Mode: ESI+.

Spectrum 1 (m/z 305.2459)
MZ=95.085|INT=0.023 C7H11+
MZ=97.101|INT=0.014
MZ=107.049|INT=0.018 C7H7O+
MZ=109.101|INT=0.053 C8H13+
MZ=111.116|INT=0.016
MZ=119.049|INT=0.015
MZ=123.116|INT=0.017
MZ=133.064|INT=0.014
MZ=135.080|INT=0.272 C9H11O+
MZ=147.080|INT=0.048 C10H11O+
MZ=149.059|INT=0.016
MZ=149.096|INT=0.104 C10H13O+
MZ=151.075|INT=0.314 C9H11O2+
MZ=161.096|INT=0.050 C11H13O+
MZ=163.111|INT=0.022 C11H15O+
MZ=165.091|INT=0.224 C10H13O2+
MZ=165.163|INT=0.027 C12H21+
MZ=175.111|INT=0.449 C12H15O+
MZ=177.127|INT=0.033 C12H17O+
MZ=179.106|INT=0.042 C11H15O2+
MZ=189.127|INT=0.036 C13H17O+
MZ=193.122|INT=0.016
MZ=203.142|INT=0.068 C14H19O+
MZ=217.158|INT=0.039 C15H21O+
MZ=221.154|INT=0.019 C14H21O2+
MZ=231.174|INT=0.019 C16H23O+
MZ=287.236|INT=0.045 C20H31O+
MZ=305.246|INT=1.000 precursor
ID: Ion formula C20H33O2+; adduct and structure open. Estimated probability 1.00. RT 25.1 min.

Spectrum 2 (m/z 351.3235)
MZ=95.085|INT=0.110 C7H11+
MZ=97.100|INT=0.053 C7H13+
MZ=109.101|INT=0.287 C8H13+
MZ=111.116|INT=0.074 C8H15+
MZ=113.059|INT=0.041 C6H9O2+
MZ=113.095|INT=0.031 C7H13O+
MZ=121.100|INT=0.045 C9H13+
MZ=123.116|INT=0.292 C9H15+
MZ=125.096|INT=0.036 C8H13O+
MZ=127.111|INT=0.038 C8H15O+
MZ=135.117|INT=0.035 C10H15+
MZ=137.096|INT=0.030 C9H13O+
MZ=137.132|INT=0.116 C10H17+
MZ=149.132|INT=0.042 C11H17+
MZ=151.148|INT=0.143 C11H19+
MZ=155.106|INT=0.030 C9H15O2+
MZ=163.147|INT=0.036 C12H19+
MZ=165.126|INT=0.039 C11H17O+
MZ=165.163|INT=0.075 C12H21+
MZ=191.179|INT=0.041 C14H23+
MZ=207.210|INT=0.031 C15H27+
MZ=239.197|INT=0.086
MZ=293.283|INT=0.521 C20H37O+
MZ=309.314|INT=0.436 C21H41O+
MZ=315.302|INT=0.031
MZ=333.313|INT=0.147 C23H41O+
MZ=334.280|INT=0.063
MZ=351.323|INT=1.000 precursor
ID: Ion formula C23H43O2+; adduct and structure open. Estimated probability 0.99. RT 25.3 min.

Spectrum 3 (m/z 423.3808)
MZ=95.085|INT=0.477 C7H11+
MZ=97.101|INT=0.315 C7H13+
MZ=107.085|INT=0.123 C8H11+
MZ=109.101|INT=1.000 C8H13+
MZ=111.080|INT=0.267 C7H11O+
MZ=111.116|INT=0.242 C8H15+
MZ=121.101|INT=0.265 C9H13+
MZ=123.116|INT=0.714 C9H15+
MZ=125.096|INT=0.070 C8H13O+
MZ=125.132|INT=0.101 C9H17+
MZ=127.111|INT=0.093 C8H15O+
MZ=135.117|INT=0.168 C10H15+
MZ=137.096|INT=0.281 C9H13O+
MZ=137.132|INT=0.351 C10H17+
MZ=138.127|INT=0.071
MZ=139.111|INT=0.209 C9H15O+
MZ=149.059|INT=0.068
MZ=149.132|INT=0.214 C11H17+
MZ=151.111|INT=0.085 C10H15O+
MZ=151.148|INT=0.528 C11H19+
MZ=163.148|INT=0.251 C12H19+
MZ=165.163|INT=0.128 C12H21+
MZ=177.163|INT=0.158 C13H21+
MZ=179.143|INT=0.095 C12H19O+
MZ=191.179|INT=0.186 C14H23+
MZ=193.158|INT=0.066 C13H21O+
MZ=205.195|INT=0.110 C15H25+
MZ=405.371|INT=0.427 C27H49O2+
ID: Ion formula C27H51O3+; adduct and structure open. Estimated probability 0.93. RT 24.8 min.

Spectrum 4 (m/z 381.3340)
MZ=97.101|INT=0.095 C7H13+
MZ=99.091|INT=0.115
MZ=109.101|INT=0.209 C8H13+
MZ=111.116|INT=0.104 C8H15+
MZ=121.101|INT=0.090 C9H13+
MZ=123.116|INT=0.286 C9H15+
MZ=137.057|INT=0.054
MZ=137.096|INT=0.166 C9H13O+
MZ=137.132|INT=0.079 C10H17+
MZ=140.143|INT=0.124
MZ=149.096|INT=0.053 C10H13O+
MZ=149.132|INT=0.061 C11H17+
MZ=151.111|INT=0.045 C10H15O+
MZ=151.148|INT=0.099 C11H19+
MZ=163.147|INT=0.043 C12H19+
MZ=165.163|INT=0.038
MZ=167.107|INT=0.041 C10H15O2+
MZ=177.127|INT=0.079 C12H17O+
MZ=191.179|INT=0.046 C14H23+
MZ=259.168|INT=0.050
MZ=268.169|INT=0.171
MZ=269.172|INT=0.129
MZ=317.320|INT=0.050 C23H41+
MZ=324.232|INT=0.108
MZ=325.230|INT=0.261
MZ=335.330|INT=0.830 C23H43O+
MZ=345.314|INT=0.078 C24H41O+
MZ=363.324|INT=1.000 C24H43O2+
ID: Ion formula C24H45O3+; adduct and structure open. Estimated probability 0.98. RT 25.2 min.

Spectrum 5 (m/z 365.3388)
MZ=95.085|INT=0.387 C7H11+
MZ=97.025|INT=0.107
MZ=97.101|INT=0.176 C7H13+
MZ=99.080|INT=0.145 C6H11O+
MZ=109.101|INT=0.701 C8H13+
MZ=111.116|INT=0.253 C8H15+
MZ=121.101|INT=0.158 C9H13+
MZ=123.080|INT=0.108 C8H11O+
MZ=123.116|INT=1.000 C9H15+
MZ=125.132|INT=0.110 C9H17+
MZ=127.111|INT=0.109 C8H15O+
MZ=135.117|INT=0.165 C10H15+
MZ=137.096|INT=0.094 C9H13O+
MZ=137.132|INT=0.379 C10H17+
MZ=149.132|INT=0.143 C11H17+
MZ=151.147|INT=0.392 C11H19+
MZ=163.148|INT=0.130 C12H19+
MZ=165.163|INT=0.256 C12H21+
MZ=177.163|INT=0.090 C13H21+
MZ=179.179|INT=0.077 C13H23+
MZ=191.179|INT=0.155 C14H23+
MZ=205.195|INT=0.121 C15H25+
MZ=307.263|INT=0.116 C20H35O2+
MZ=307.298|INT=0.289 C21H39O+
MZ=309.179|INT=0.077
MZ=323.330|INT=0.253 C22H43O+
MZ=329.319|INT=0.089 C24H41+
MZ=347.329|INT=0.365 C24H43O+
ID: Likely formula C24H44O2 ([M+H]+, ion C24H45O2+). Estimated probability 0.81. RT 25.3 min.

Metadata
Species: Homo sapiens
Instrument: LTQ Orbitrap Velos
Study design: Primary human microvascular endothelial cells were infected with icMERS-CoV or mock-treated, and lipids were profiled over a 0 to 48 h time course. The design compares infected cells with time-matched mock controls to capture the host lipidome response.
Sample: extract: MPLEx chloroform phase (lipids); method: lipidomics, positive mode, HSS T3 column, LTQ Orbitrap Velos; material: primary human microvascular endothelial cells; time: 0 h; treatment: mock infection
Study: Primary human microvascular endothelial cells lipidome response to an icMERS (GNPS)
